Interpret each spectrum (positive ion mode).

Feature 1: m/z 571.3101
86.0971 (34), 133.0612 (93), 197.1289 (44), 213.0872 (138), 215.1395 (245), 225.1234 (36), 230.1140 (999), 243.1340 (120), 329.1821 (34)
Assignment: Likely formula C25H42N6O9 ([M+H]+, ion C25H43N6O9+). Elutes at 193 s.
Candidates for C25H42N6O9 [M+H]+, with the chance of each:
49% CCC(C)C(NC(=O)C(N)CCC(=O)O)C(=O)NC(C(=O)N1CCCC1C(=O)NC(CC(N)=O)C(=O)O)C(C)C
51% other
Peak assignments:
m/z 133.0612 C4H9N2O3+
m/z 197.1289 C10H17N2O2+
m/z 213.0872 C9H13N2O4+
m/z 215.1395 C10H19N2O3+
m/z 230.1140 C9H16N3O4+
m/z 243.1340 C11H19N2O4+

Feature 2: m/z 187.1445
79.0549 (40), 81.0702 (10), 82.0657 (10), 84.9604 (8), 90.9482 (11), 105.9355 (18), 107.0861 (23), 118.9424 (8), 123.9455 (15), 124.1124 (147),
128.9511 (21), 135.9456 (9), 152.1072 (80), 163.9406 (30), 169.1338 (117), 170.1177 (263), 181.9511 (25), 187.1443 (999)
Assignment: Likely formula C9H18N2O2 ([M+H]+, ion C9H19N2O2+). Elutes at 172 s.
Peak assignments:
m/z 79.0549 C6H7+
m/z 107.0861 C8H11+ (loss of CH8N2O2)
m/z 124.1124 C8H14N+ (loss of CH5NO2)
m/z 152.1072 C9H14NO+ (loss of H2O + NH3)
m/z 169.1338 C9H17N2O+ (loss of H2O)
m/z 170.1177 C9H16NO2+ (loss of NH3)
m/z 187.1443 C9H19N2O2+ precursor

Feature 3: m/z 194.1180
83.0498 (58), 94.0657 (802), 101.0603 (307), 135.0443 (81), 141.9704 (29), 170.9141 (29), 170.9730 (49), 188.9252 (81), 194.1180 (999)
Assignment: The ion is C11H16NO2+. Elutes at 43 s.
Candidates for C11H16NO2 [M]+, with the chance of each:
30% 5-(2-methylpyridin-1-ium-1-yl)pentanoic acid, Cc1cccc[n+]1CCCCC(=O)O
22% 5-(4-methylpyridin-1-ium-1-yl)pentanoic acid, Cc1cc[n+](CCCCC(=O)O)cc1
4% Cc1ccc[n+](CCCCC(=O)O)c1 (in silico)
44% other
Peak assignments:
m/z 83.0498 C5H7O+
m/z 94.0657 C6H8N+
m/z 101.0603 C5H9O2+ (loss of C6H7N)
m/z 135.0443 C8H7O2+ (loss of C3H9N)
m/z 194.1180 C11H16NO2+ precursor

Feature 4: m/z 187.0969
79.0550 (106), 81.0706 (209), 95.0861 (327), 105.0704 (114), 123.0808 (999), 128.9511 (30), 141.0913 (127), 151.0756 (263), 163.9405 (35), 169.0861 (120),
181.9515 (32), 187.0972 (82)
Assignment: Likely formula C9H14O4 ([M+H]+, ion C9H15O4+). Elutes at 180 s.
Peak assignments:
m/z 79.0550 C6H7+
m/z 81.0706 C6H9+
m/z 95.0861 C7H11+ (loss of C2H4O4)
m/z 105.0704 C8H9+ (loss of CH6O4)
m/z 123.0808 C8H11O+ (loss of CH2O2 + H2O)
m/z 141.0913 C8H13O2+ (loss of CH2O2)
m/z 151.0756 C9H11O2+ (loss of 2 H2O)
m/z 169.0861 C9H13O3+ (loss of H2O)
m/z 187.0972 C9H15O4+ precursor

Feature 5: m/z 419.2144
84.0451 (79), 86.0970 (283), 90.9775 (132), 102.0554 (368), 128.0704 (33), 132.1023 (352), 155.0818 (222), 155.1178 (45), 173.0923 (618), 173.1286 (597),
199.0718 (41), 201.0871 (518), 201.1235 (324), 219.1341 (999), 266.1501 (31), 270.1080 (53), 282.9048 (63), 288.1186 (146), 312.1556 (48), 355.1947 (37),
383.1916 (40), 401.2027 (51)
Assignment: Likely formula C17H30N4O8 ([M+H]+, ion C17H31N4O8+). Class: Polypeptides. Elutes at 161 s.
Candidates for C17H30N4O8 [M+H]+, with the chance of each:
13% CC(C)CC(NC(=O)C(CO)NC(=O)C(CCC(=O)O)NC(=O)C(C)N)C(=O)O (in silico)
4% CCC(C)C(NC(=O)C(CO)NC(=O)C(CCC(=O)O)NC(=O)C(C)N)C(=O)O (in silico)
83% other
Peak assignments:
m/z 84.0451 C4H6NO+
m/z 86.0970 C5H12N+
m/z 102.0554 C4H8NO2+
m/z 132.1023 C6H14NO2+
m/z 155.0818 C7H11N2O2+
m/z 155.1178 C8H15N2O+
m/z 173.0923 C7H13N2O3+
m/z 173.1286 C8H17N2O2+
m/z 199.0718 C8H11N2O4+
m/z 201.0871 C8H13N2O4+
m/z 201.1235 C9H17N2O3+
m/z 219.1341 C9H19N2O4+
m/z 312.1556 C14H22N3O5+
m/z 401.2027 C17H29N4O7+ (loss of H2O)

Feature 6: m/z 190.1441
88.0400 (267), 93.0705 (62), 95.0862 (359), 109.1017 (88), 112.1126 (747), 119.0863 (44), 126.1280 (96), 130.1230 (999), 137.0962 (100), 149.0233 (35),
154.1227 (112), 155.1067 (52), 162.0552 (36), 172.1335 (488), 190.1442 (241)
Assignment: Likely formula C9H19NO3 ([M+H]+, ion C9H20NO3+). Elutes at 184 s.
Candidates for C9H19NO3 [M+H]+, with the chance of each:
19% CCCCCC(O)C(N)CC(=O)O (in silico)
3% CCCCC(O)CC(N)CC(=O)O (in silico)
78% other
Peak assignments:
m/z 88.0400 C3H6NO2+
m/z 93.0705 C7H9+ (loss of C2H11NO3)
m/z 95.0862 C7H11+ (loss of C2H9NO3)
m/z 109.1017 C8H13+ (loss of CH7NO3)
m/z 112.1126 C7H14N+ (loss of C2H6O3)
m/z 119.0863 C9H11+ (loss of H9NO3)
m/z 126.1280 C8H16N+ (loss of CH2O2 + H2O)
m/z 130.1230 C7H16NO+ (loss of C2H4O2)
m/z 137.0962 C9H13O+ (loss of 2 H2O + NH3)
m/z 154.1227 C9H16NO+ (loss of 2 H2O)
m/z 155.1067 C9H15O2+ (loss of H2O + NH3)
m/z 172.1335 C9H18NO2+ (loss of H2O)
m/z 190.1442 C9H20NO3+ precursor

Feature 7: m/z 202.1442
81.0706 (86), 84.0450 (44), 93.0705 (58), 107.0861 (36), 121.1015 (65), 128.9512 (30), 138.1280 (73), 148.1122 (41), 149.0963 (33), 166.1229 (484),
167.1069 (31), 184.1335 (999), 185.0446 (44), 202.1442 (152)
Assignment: Likely formula C10H19NO3 ([M+H]+, ion C10H20NO3+). Elutes at 189 s.
Candidates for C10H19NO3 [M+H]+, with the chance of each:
10% 10-amino-9-oxodecanoic acid, NCC(=O)CCCCCCCC(=O)O
90% other
Peak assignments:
m/z 81.0706 C6H9+
m/z 84.0450 C4H6NO+
m/z 93.0705 C7H9+
m/z 121.1015 C9H13+ (loss of CH7NO3)
m/z 138.1280 C9H16N+ (loss of CH2O2 + H2O)
m/z 148.1122 C10H14N+ (loss of 3 H2O)
m/z 166.1229 C10H16NO+ (loss of 2 H2O)
m/z 184.1335 C10H18NO2+ (loss of H2O)
m/z 202.1442 C10H20NO3+ precursor

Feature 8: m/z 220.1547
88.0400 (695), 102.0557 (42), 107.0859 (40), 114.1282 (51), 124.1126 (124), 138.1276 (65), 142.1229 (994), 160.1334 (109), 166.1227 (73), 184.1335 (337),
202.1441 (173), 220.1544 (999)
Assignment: The ion is C10H22NO4+. Elutes at 176 s.
Peak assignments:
m/z 88.0400 C3H6NO2+
m/z 102.0557 C4H8NO2+
m/z 107.0859 C8H11+
m/z 114.1282 C7H16N+
m/z 124.1126 C8H14N+ (loss of C2H8O4)
m/z 138.1276 C9H16N+ (loss of CH6O4)
m/z 142.1229 C8H16NO+ (loss of C2H6O3)
m/z 160.1334 C8H18NO2+ (loss of C2H4O2)
m/z 166.1227 C10H16NO+ (loss of 3 H2O)
m/z 184.1335 C10H18NO2+ (loss of 2 H2O)
m/z 202.1441 C10H20NO3+ (loss of H2O)
m/z 220.1544 C10H22NO4+ precursor

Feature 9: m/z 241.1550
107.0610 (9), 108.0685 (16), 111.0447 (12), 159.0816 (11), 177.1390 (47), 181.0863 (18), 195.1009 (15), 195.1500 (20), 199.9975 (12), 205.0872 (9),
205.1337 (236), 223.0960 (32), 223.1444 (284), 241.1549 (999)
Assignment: Likely formula C12H20N2O3 ([M+H]+, ion C12H21N2O3+). Elutes at 164 s.
Peak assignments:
m/z 111.0447 C6H7O2+
m/z 177.1390 C11H17N2+ (loss of CH2O2 + H2O)
m/z 181.0863 C10H13O3+ (loss of C2H8N2)
m/z 195.1500 C11H19N2O+ (loss of CH2O2)
m/z 205.1337 C12H17N2O+ (loss of 2 H2O)
m/z 223.1444 C12H19N2O2+ (loss of H2O)
m/z 241.1549 C12H21N2O3+ precursor

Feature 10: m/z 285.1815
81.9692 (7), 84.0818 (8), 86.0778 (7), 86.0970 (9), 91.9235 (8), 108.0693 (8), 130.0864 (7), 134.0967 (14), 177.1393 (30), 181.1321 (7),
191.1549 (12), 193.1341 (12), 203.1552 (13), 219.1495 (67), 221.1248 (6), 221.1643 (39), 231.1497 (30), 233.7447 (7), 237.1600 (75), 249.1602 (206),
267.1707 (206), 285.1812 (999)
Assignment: Likely formula C14H24N2O4 ([M+H]+, ion C14H25N2O4+). Elutes at 193 s.
Candidates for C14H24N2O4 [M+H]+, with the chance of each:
16% CC(C)(C)CCc1cn2c(n1)C(O)C(O)C(O)C2CO
3% CCCCCCc1cnc(C(O)C(O)C(O)CO)cn1 (in silico)
81% other
Peak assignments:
m/z 86.0970 C5H12N+
m/z 134.0967 C9H12N+
m/z 177.1393 C11H17N2+
m/z 191.1549 C12H19N2+ (loss of C2H6O4)
m/z 193.1341 C11H17N2O+ (loss of C3H8O3)
m/z 203.1552 C13H19N2+ (loss of CH6O4)
m/z 219.1495 C13H19N2O+ (loss of CH6O3)
m/z 231.1497 C14H19N2O+ (loss of 3 H2O)
m/z 237.1600 C13H21N2O2+ (loss of CH4O2)
m/z 249.1602 C14H21N2O2+ (loss of 2 H2O)
m/z 267.1707 C14H23N2O3+ (loss of H2O)
m/z 285.1812 C14H25N2O4+ precursor

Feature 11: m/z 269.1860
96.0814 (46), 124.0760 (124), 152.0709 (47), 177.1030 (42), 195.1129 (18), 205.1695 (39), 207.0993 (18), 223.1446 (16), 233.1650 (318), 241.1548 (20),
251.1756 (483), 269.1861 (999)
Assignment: Best ion formula, uncertain: C14H25N2O3+. Elutes at 197 s.
Peak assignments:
m/z 96.0814 C6H10N+
m/z 124.0760 C7H10NO+
m/z 152.0709 C8H10NO2+
m/z 233.1650 C14H21N2O+ (loss of 2 H2O)
m/z 241.1548 C12H21N2O3+ (loss of C2H4)
m/z 251.1756 C14H23N2O2+ (loss of H2O)
m/z 269.1861 C14H25N2O3+ precursor

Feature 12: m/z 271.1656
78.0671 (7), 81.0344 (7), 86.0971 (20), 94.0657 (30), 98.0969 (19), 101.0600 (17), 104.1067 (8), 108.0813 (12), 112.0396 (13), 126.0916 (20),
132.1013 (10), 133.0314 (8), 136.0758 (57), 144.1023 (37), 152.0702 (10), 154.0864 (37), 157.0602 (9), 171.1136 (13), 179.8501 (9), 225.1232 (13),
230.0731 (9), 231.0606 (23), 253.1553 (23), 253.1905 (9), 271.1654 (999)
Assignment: Best ion formula, uncertain: C13H23N2O4+. Elutes at 182 s.
Peak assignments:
m/z 81.0344 C5H5O+
m/z 86.0971 C5H12N+
m/z 94.0657 C6H8N+
m/z 98.0969 C6H12N+
m/z 101.0600 C5H9O2+
m/z 104.1067 C5H14NO+
m/z 108.0813 C7H10N+
m/z 112.0396 C5H6NO2+
m/z 126.0916 C7H12NO+
m/z 136.0758 C8H10NO+
m/z 144.1023 C7H14NO2+
m/z 152.0702 C8H10NO2+
m/z 154.0864 C8H12NO2+
m/z 171.1136 C8H15N2O2+
m/z 225.1232 C11H17N2O3+ (loss of C2H6O)
m/z 253.1553 C13H21N2O3+ (loss of H2O)
m/z 271.1654 C13H23N2O4+ precursor

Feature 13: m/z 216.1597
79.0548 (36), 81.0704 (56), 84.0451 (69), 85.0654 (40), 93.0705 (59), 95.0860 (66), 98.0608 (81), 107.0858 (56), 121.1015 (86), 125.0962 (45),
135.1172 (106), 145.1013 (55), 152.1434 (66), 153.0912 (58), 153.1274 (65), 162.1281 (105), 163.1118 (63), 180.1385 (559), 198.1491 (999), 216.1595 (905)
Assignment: Likely formula C11H21NO3 ([M+H]+, ion C11H22NO3+). Elutes at 196 s.
Peak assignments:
m/z 81.0704 C6H9+
m/z 84.0451 C4H6NO+
m/z 85.0654 C5H9O+
m/z 93.0705 C7H9+
m/z 95.0860 C7H11+
m/z 98.0608 C5H8NO+
m/z 107.0858 C8H11+
m/z 121.1015 C9H13+ (loss of C2H9NO3)
m/z 125.0962 C8H13O+ (loss of C3H9NO2)
m/z 135.1172 C10H15+ (loss of CH7NO3)
m/z 145.1013 C11H13+ (loss of H9NO3)
m/z 152.1434 C10H18N+ (loss of CH2O2 + H2O)
m/z 153.0912 C9H13O2+ (loss of C2H9NO)
m/z 153.1274 C10H17O+ (loss of CH5NO2)
m/z 162.1281 C11H16N+ (loss of 3 H2O)
m/z 163.1118 C11H15O+ (loss of 2 H2O + NH3)
m/z 180.1385 C11H18NO+ (loss of 2 H2O)
m/z 198.1491 C11H20NO2+ (loss of H2O)
m/z 216.1595 C11H22NO3+ precursor

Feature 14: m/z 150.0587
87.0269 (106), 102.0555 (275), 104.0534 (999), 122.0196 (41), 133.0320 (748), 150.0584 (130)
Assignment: [M+H]+ of C5H11NO2S: Methionine, CSCCC(N)C(=O)O. Elutes at 31 s.
Candidates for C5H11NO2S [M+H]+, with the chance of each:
91% Methionine, CSCCC(N)C(=O)O
9% other
Peak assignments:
m/z 87.0269 C4H7S+ (loss of CH5NO2)
m/z 102.0555 C4H8NO2+ (loss of CH4S)
m/z 104.0534 C4H10NS+ (loss of CH2O2)
m/z 133.0320 C5H9O2S+ (loss of NH3)
m/z 150.0584 C5H12NO2S+ precursor

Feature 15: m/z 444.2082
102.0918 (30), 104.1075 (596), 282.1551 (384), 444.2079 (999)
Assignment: The ion is C17H34NO12+. Elutes at 21 s.
Candidates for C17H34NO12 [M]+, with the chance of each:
11% C[N+](C)(C)CCOOCC1OC(OC2(CO)OC(CO)C(O)C2O)C(O)C(O)C1O
89% other
Peak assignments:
m/z 102.0918 C5H12NO+
m/z 104.1075 C5H14NO+
m/z 282.1551 C11H24NO7+
m/z 444.2079 C17H34NO12+ precursor

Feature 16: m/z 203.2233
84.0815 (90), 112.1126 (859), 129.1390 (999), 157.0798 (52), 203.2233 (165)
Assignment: [M+H]+ of C10H26N4: Spermine, NCCCNCCCCNCCCN. Elutes at 55 s.
Candidates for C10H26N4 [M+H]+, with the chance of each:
91% Spermine, NCCCNCCCCNCCCN
9% other
Peak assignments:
m/z 84.0815 C5H10N+
m/z 129.1390 C7H17N2+ (piece *CCCCNCCCN)
m/z 203.2233 C10H27N4+ precursor

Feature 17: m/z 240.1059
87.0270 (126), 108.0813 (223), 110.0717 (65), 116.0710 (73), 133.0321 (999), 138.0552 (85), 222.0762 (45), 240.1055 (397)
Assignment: Likely formula C12H17NO2S ([M+H]+, ion C12H18NO2S+). Elutes at 179 s.
Peak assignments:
m/z 87.0270 C4H7S+
m/z 108.0813 C7H10N+
m/z 116.0710 C5H10NO2+
m/z 133.0321 C5H9O2S+
m/z 138.0552 C7H8NO2+
m/z 240.1055 C12H18NO2S+ precursor

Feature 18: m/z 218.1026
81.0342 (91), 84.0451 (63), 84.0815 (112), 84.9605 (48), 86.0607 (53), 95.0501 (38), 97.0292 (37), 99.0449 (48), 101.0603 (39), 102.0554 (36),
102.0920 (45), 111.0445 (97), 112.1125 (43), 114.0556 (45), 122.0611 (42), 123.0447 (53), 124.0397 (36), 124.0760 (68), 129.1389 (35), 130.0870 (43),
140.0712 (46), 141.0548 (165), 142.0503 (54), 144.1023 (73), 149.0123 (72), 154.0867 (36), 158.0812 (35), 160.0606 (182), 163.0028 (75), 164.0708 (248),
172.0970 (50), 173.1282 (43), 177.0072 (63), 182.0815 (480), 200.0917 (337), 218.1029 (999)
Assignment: Likely formula C9H15NO5 ([M+H]+, ion C9H16NO5+). Elutes at 25 s.
Peak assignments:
m/z 81.0342 C5H5O+
m/z 84.0451 C4H6NO+
m/z 84.0815 C5H10N+
m/z 86.0607 C4H8NO+
m/z 95.0501 C6H7O+
m/z 97.0292 C5H5O2+
m/z 99.0449 C5H7O2+
m/z 101.0603 C5H9O2+
m/z 102.0554 C4H8NO2+
m/z 102.0920 C5H12NO+
m/z 111.0445 C6H7O2+
m/z 112.1125 C7H14N+
m/z 114.0556 C5H8NO2+
m/z 122.0611 C7H8NO+ (loss of C2H8O4)
m/z 123.0447 C7H7O2+ (loss of C2H9NO3)
m/z 124.0397 C6H6NO2+ (loss of C3H10O3)
m/z 124.0760 C7H10NO+ (loss of C2H6O4)
m/z 130.0870 C6H12NO2+ (loss of C3H4O3)
m/z 140.0712 C7H10NO2+ (loss of C2H6O3)
m/z 141.0548 C7H9O3+ (loss of C2H7NO2)
m/z 142.0503 C6H8NO3+ (loss of C3H8O2)
m/z 144.1023 C7H14NO2+ (loss of C2H2O3)
m/z 154.0867 C8H12NO2+ (loss of CH2O2 + H2O)
m/z 158.0812 C7H12NO3+ (loss of C2H4O2)
m/z 160.0606 C6H10NO4+ (loss of C3H6O)
m/z 164.0708 C9H10NO2+ (loss of 3 H2O)
m/z 172.0970 C8H14NO3+ (loss of CH2O2)
m/z 182.0815 C9H12NO3+ (loss of 2 H2O)
m/z 200.0917 C9H14NO4+ (loss of H2O)
m/z 218.1029 C9H16NO5+ precursor

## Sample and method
Organism or sample type: Mus musculus
MS platform: Q Exactive
Extract: methanol-water (4:1)
Treatment: iron-enriched diet (0.6% Fe)
Health: healthy
Time: day 75
Material: feces
Method: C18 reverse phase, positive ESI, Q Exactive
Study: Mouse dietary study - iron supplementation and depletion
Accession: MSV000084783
